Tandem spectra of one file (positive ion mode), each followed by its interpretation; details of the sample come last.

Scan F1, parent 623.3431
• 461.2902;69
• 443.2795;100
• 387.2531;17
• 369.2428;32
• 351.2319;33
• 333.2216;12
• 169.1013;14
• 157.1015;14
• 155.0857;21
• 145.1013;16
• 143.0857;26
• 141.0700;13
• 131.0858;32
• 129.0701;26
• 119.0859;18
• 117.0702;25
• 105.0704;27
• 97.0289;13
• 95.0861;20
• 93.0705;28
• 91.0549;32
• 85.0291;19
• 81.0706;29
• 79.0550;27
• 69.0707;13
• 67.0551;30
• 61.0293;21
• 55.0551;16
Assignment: Ion formula C33H51O11+; adduct and structure open. Estimated probability 0.97. CE 27.5.

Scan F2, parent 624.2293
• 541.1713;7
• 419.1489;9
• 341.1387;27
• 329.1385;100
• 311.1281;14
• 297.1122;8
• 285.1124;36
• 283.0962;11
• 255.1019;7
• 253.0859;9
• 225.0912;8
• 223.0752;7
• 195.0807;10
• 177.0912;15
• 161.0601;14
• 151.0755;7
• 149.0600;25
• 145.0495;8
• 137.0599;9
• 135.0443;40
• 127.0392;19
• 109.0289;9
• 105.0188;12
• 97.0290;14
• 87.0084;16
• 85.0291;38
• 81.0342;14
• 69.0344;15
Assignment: C29H38NO14+; most likely C29H34O14 as [M+NH4]+. No structure assigned. Estimated probability 0.98. CE 27.5.

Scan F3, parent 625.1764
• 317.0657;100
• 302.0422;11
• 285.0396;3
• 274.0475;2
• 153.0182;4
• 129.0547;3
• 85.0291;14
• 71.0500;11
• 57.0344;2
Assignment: Ion formula C28H33O16+; adduct and structure open. Class: Flavonoids. Estimated probability 1.00. CE 27.5.

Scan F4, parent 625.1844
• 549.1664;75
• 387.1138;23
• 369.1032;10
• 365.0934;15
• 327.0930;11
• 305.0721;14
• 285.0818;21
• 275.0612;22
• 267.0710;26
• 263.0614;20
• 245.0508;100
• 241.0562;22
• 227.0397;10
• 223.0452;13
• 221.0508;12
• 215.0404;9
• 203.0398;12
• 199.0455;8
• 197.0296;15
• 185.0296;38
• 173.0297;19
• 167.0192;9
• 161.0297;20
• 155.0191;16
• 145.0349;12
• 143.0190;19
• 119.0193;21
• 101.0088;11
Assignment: No annotation. CE 27.5.

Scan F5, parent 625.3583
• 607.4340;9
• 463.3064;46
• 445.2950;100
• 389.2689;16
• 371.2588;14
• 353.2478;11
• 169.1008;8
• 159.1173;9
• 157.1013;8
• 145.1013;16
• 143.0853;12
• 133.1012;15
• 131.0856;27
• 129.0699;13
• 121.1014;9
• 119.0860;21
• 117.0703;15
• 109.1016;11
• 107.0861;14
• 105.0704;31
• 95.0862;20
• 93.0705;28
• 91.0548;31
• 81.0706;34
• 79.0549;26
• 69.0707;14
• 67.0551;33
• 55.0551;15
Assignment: Ion formula C33H53O11+; adduct and structure open. Estimated probability 0.99. CE 27.5.

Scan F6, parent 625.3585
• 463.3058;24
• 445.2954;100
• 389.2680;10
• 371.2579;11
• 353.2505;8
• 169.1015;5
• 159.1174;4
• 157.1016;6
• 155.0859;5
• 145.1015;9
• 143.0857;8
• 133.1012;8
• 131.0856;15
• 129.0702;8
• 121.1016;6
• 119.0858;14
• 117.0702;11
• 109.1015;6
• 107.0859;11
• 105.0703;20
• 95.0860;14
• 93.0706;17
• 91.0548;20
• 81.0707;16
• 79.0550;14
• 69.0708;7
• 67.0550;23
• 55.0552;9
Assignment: Ion formula C33H53O11+; adduct and structure open. Estimated probability 0.99. CE 27.5.

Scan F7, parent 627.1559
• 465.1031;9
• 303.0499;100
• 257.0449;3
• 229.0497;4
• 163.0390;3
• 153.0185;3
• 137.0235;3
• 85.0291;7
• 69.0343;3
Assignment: Quercetin 3-O-sophoroside, O=c1c(OC2OC(CO)C(O)C(O)C2OC2OC(CO)C(O)C(O)C2O)c(-c2ccc(O)c(O)c2)oc2cc(O)cc(O)c12 or a close isomer (C27H30O17, [M+H]+). Class: Flavonoids. Estimated probability 0.96. CE 27.5.
Possible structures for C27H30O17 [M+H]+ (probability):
q-Gal-glu, O=c1c(OC2OC(CO)C(O)C(O)C2O)c(-c2ccc(O)c(O)c2)oc2cc(OC3OC(CO)C(O)C(O)C3O)cc(O)c12 24%
Quercetin 3-gentiobioside, O=c1c(OC2OC(COC3OC(CO)C(O)C(O)C3O)C(O)C(O)C2O)c(-c2ccc(O)c(O)c2)oc2cc(O)cc(O)c12 7%
Quercetin 3-O-sophoroside, O=c1c(OC2OC(CO)C(O)C(O)C2OC2OC(CO)C(O)C(O)C2O)c(-c2ccc(O)c(O)c2)oc2cc(O)cc(O)c12 7%
Quercetin-3,4'-O-di-beta-glucoside, O=c1c(OC2OC(CO)C(O)C(O)C2O)c(-c2ccc(OC3OC(CO)C(O)C(O)C3O)c(O)c2)oc2cc(O)cc(O)c12 4%
Quercetin 3-beta-laminaribioside, O=c1c(OC2OC(CO)C(O)C(OC3OC(CO)C(O)C(O)C3O)C2O)c(-c2ccc(O)c(O)c2)oc2cc(O)cc(O)c12 4%
none of these 54%

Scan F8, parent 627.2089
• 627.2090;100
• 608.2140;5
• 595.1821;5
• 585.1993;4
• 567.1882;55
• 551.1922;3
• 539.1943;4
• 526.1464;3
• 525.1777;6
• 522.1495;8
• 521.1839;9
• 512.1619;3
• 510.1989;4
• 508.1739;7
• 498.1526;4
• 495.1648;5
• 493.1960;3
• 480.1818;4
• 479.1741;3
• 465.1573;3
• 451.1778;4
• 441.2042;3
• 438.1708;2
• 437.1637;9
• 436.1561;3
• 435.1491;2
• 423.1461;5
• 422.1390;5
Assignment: No confident match or formula. CE 27.5.

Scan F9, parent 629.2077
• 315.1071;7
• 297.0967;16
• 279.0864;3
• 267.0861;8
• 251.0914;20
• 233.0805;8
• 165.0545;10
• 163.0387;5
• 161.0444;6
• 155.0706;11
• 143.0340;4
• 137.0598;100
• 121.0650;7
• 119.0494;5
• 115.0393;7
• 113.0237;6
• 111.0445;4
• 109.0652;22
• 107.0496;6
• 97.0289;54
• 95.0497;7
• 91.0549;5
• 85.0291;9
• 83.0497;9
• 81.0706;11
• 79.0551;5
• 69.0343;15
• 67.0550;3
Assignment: Ion formula C28H37O16+; adduct and structure open. Estimated probability 0.99. CE 27.5.

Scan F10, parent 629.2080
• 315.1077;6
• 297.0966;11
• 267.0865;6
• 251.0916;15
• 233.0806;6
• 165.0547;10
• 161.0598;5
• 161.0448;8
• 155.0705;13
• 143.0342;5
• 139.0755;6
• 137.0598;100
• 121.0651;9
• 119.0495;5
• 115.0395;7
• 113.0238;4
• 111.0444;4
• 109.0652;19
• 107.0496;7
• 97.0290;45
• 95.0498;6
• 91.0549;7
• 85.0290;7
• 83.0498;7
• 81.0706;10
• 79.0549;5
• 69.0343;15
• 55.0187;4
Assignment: Ion formula C28H37O16+; adduct and structure open. Estimated probability 0.99. CE 27.5.

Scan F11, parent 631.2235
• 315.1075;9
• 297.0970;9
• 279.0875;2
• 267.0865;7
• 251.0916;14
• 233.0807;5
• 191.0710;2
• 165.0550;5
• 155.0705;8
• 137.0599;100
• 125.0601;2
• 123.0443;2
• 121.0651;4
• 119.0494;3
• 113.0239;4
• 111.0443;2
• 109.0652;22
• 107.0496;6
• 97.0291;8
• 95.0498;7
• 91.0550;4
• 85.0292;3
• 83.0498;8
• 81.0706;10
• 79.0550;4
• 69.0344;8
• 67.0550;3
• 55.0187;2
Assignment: Ion formula C28H39O16+; adduct and structure open. Estimated probability 0.97. CE 27.5.

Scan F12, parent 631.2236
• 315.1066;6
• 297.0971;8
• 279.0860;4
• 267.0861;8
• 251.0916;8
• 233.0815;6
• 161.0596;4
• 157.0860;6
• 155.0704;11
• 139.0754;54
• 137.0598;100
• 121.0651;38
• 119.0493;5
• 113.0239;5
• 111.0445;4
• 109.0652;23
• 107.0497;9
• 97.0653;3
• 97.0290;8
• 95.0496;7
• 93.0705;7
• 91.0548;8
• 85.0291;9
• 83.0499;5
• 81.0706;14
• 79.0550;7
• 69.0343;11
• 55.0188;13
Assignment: Ion formula C28H39O16+; adduct and structure open. Estimated probability 0.97. CE 27.5.

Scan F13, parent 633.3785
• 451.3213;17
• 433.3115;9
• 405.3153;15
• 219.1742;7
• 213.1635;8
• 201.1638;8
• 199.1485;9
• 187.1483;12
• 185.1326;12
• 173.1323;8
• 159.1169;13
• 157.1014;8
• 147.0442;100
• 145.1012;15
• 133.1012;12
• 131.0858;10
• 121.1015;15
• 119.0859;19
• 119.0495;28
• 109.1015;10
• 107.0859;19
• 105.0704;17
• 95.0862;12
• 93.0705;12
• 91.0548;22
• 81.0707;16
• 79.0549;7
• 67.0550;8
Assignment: C39H53O7+; most likely C39H52O7 as [M+H]+. No structure assigned. Estimated probability 0.92. CE 27.5.

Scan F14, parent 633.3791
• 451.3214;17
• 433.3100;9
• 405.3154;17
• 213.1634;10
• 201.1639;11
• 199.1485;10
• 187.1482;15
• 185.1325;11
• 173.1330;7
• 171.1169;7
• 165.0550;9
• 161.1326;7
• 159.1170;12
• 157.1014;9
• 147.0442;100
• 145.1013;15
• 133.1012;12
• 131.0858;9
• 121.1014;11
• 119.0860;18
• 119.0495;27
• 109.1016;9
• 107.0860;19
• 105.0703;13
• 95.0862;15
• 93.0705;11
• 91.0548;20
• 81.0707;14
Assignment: C39H53O7+; most likely C39H52O7 as [M+H]+. No structure assigned. Estimated probability 0.92. CE 27.5.

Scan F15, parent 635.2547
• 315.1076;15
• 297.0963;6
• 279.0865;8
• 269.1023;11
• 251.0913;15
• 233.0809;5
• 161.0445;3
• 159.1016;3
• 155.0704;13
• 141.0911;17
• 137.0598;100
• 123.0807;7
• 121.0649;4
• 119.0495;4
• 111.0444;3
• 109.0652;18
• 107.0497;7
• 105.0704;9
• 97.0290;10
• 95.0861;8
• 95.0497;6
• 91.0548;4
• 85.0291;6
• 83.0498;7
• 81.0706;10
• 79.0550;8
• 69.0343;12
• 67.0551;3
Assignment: Best ion formula, uncertain: C28H43O16+. Estimated probability 0.80. CE 27.5.

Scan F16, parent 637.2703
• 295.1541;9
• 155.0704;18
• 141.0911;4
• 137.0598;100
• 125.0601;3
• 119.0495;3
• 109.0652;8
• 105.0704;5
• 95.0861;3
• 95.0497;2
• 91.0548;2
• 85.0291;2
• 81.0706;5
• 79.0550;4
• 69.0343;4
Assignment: Ion formula C28H45O16+; adduct and structure open. Estimated probability 0.96. CE 27.5.

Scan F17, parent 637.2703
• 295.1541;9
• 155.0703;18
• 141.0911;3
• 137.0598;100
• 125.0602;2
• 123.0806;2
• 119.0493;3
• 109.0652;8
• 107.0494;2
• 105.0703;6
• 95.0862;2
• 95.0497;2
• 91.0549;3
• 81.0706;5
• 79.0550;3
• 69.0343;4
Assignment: Ion formula C28H45O16+; adduct and structure open. Estimated probability 0.96. CE 27.5.

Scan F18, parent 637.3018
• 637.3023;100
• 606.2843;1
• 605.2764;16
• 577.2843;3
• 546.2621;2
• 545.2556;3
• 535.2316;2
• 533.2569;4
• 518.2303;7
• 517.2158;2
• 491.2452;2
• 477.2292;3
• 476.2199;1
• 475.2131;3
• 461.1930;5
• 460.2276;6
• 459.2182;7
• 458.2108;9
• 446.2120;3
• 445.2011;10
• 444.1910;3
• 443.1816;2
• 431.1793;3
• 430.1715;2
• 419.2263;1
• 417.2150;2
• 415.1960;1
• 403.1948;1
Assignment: C37H41N4O6+; most likely C37H40N4O6 as [M+H]+. No structure assigned. Class: Tetrapyrroles and derivatives. Estimated probability 0.92. CE 27.5.
Possible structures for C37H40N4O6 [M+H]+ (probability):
C=CC1=C(C)C2=CC3=NC(=C(CC(=O)OC)C4=NC(=CC5=NC(=CC1=N2)C(C)=C5CC)C(C)=C4C(=O)OC)C(CCC(=O)OC)C3C 17%
C=Cc1c2[nH]c(c1C)C=C1NC(=C3c4[nH]c(c(C)c4C(=O)C3C(=O)OC)C=c3[nH]c(c(C=O)c3CC)=C2)C(CCC(=O)OCC)C1C 9%
none of these 74%

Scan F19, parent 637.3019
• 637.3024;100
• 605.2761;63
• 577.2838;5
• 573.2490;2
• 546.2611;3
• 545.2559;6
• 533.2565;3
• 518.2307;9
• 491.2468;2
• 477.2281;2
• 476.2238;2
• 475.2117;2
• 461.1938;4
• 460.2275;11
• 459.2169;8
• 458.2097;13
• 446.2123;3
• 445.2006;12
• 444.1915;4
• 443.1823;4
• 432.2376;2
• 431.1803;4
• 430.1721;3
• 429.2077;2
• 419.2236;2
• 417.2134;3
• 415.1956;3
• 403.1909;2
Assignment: C37H41N4O6+; most likely C37H40N4O6 as [M+H]+. No structure assigned. Class: Tetrapyrroles and derivatives. Estimated probability 0.91. CE 27.5.
Possible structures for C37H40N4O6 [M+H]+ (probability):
C=CC1=C(C)C2=CC3=NC(=C(CC(=O)OC)C4=NC(=CC5=NC(=CC1=N2)C(C)=C5CC)C(C)=C4C(=O)OC)C(CCC(=O)OC)C3C 17%
C=Cc1c2[nH]c(c1C)C=C1NC(=C3c4[nH]c(c(C)c4C(=O)C3C(=O)OC)C=c3[nH]c(c(C=O)c3CC)=C2)C(CCC(=O)OCC)C1C 9%
none of these 74%

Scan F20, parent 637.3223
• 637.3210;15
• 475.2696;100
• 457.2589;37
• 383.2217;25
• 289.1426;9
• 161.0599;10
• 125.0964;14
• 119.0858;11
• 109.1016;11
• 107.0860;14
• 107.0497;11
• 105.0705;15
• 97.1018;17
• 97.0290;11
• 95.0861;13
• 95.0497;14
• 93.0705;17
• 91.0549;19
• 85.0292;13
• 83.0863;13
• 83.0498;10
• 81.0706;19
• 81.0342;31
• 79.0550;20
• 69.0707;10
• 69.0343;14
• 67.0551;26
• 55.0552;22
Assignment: Best ion formula, uncertain: C33H49O12+. Estimated probability 0.78. CE 27.5.

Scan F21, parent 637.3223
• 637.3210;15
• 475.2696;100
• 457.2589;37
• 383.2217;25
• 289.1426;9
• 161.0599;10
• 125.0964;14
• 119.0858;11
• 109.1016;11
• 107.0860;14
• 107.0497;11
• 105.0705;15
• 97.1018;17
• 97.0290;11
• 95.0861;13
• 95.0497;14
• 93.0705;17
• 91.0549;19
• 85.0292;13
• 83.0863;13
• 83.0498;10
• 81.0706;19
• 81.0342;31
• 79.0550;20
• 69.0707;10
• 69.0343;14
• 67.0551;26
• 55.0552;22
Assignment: Best ion formula, uncertain: C33H49O12+. Estimated probability 0.78. CE 27.5.

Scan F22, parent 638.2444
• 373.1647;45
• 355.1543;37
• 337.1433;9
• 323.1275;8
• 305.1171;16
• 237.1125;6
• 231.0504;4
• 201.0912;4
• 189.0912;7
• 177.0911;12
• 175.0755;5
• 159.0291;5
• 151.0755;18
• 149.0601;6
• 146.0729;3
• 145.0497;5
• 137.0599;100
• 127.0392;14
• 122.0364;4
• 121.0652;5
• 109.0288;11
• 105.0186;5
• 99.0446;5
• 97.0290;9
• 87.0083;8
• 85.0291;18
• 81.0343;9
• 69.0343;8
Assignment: C30H40NO14+; most likely C30H36O14 as [M+NH4]+. No structure assigned. Estimated probability 0.98. CE 27.5.
Possible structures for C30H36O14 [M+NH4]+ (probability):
COc1ccc(CC2COC(=O)C2Cc2ccc(OC3OC(COC(=O)CC(=O)O)C(O)C(O)C3O)c(OC)c2)cc1OC (in silico) 14%
none of these 86%

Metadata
Source given for the study: Forsythia viridissima
Instrument: Q Exactive
Study: Reference metabolome of Forsythia viridissima, several tissues, redundant spectra removed
